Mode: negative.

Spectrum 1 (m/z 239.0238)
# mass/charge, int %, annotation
79.9572, 7, 
80.9651, 8, HO3S-
99.0451, 5, C5H7O2-
115.0399, 28, C5H7O3-
163.0070, 100, C5H7O4S- (loss of C2H4O3)
166.9660, 3, 
194.9612, 17, C4H3O7S- (loss of C3H8)
206.9969, 27, C6H7O6S- (loss of CH4O)
239.0233, 38, precursor
ID: Ion C7H11O7S-, likely [M-H]- of C7H12O7S; structure open. Confidence 0.96. Energy setting: 20.

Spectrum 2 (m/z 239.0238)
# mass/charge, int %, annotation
79.9577, 1, 
115.0399, 1, C5H7O3-
128.0351, 1, 
163.0070, 15, C5H7O4S- (loss of C2H4O3)
180.9399, 1, 
194.9614, 2, C4H3O7S- (loss of C3H8)
195.0774, 1, 
206.9970, 15, C6H7O6S- (loss of CH4O)
212.9717, 2, 
239.0233, 100, precursor
ID: Ion C7H11O7S-, likely [M-H]- of C7H12O7S; structure open. Confidence 0.95. Energy setting: 10.

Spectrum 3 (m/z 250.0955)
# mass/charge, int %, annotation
149.0468, 2, C6H5N4O-
192.0527, 5, C7H6N5O2- (loss of C3H6O)
207.0888, 3, C9H11N4O2- (loss of HNCO)
250.0948, 100, precursor
ID: Ion C10H12N5O3-, likely [M-H]- of C10H13N5O3; structure open. Confidence 0.90. Energy setting: 20.
Chance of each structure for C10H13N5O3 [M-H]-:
- CCC(O)c1nc2c(=O)[nH]c(N)nc2n(C)c1=O: 0.30
- CC(O)C(O)c1cnc2nc(N)n(C)c(=O)c2n1: 0.05
- CC1(CO)OC1CNc1nc(O)[nH]c2ncnc1-2 (in silico): 0.04
- something else: 0.61

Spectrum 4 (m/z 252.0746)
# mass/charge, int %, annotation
124.0073, 15, 
138.0420, 16, 
144.0302, 13, C5H6NO4-
166.0734, 8, C6H8N5O- (loss of C3H2O3)
176.0578, 15, C7H6N5O- (loss of C2H4O3)
194.0684, 20, C7H8N5O2- (loss of C2H2O2)
204.0527, 10, C8H6N5O2- (loss of CH4O2)
207.0399, 12, 
222.0634, 100, C8H8N5O3- (loss of CH2O)
252.0739, 16, precursor
ID: Ion C9H10N5O4-, likely [M-H]- of C9H11N5O4; structure open. Class: Pteridines and derivatives. Confidence 0.98. Energy setting: 25.
Chance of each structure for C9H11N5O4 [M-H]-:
- Hydroxysepiapterin, Nc1nc(=O)c2c([nH]1)NCC(C(=O)C(O)CO)=N2: 0.14
- something else: 0.86

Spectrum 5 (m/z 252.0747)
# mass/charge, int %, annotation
124.0073, 27, 
138.0421, 37, 
144.0302, 23, C5H6NO4-
164.0577, 17, C6H6N5O- (loss of C3H4O3)
166.0734, 23, C6H8N5O- (loss of C3H2O3)
176.0578, 38, C7H6N5O- (loss of C2H4O3)
194.0684, 35, C7H8N5O2- (loss of C2H2O2)
204.0528, 20, C8H6N5O2- (loss of CH4O2)
207.0399, 32, 
222.0634, 100, C8H8N5O3- (loss of CH2O)
ID: Ion C9H10N5O4-, likely [M-H]- of C9H11N5O4; structure open. Confidence 0.95. Energy setting: 30.
Chance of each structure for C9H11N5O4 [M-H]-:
- Hydroxysepiapterin, Nc1nc(=O)c2c([nH]1)NCC(C(=O)C(O)CO)=N2: 0.14
- something else: 0.86

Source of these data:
Organism listed for the study: Homo sapiens
Study: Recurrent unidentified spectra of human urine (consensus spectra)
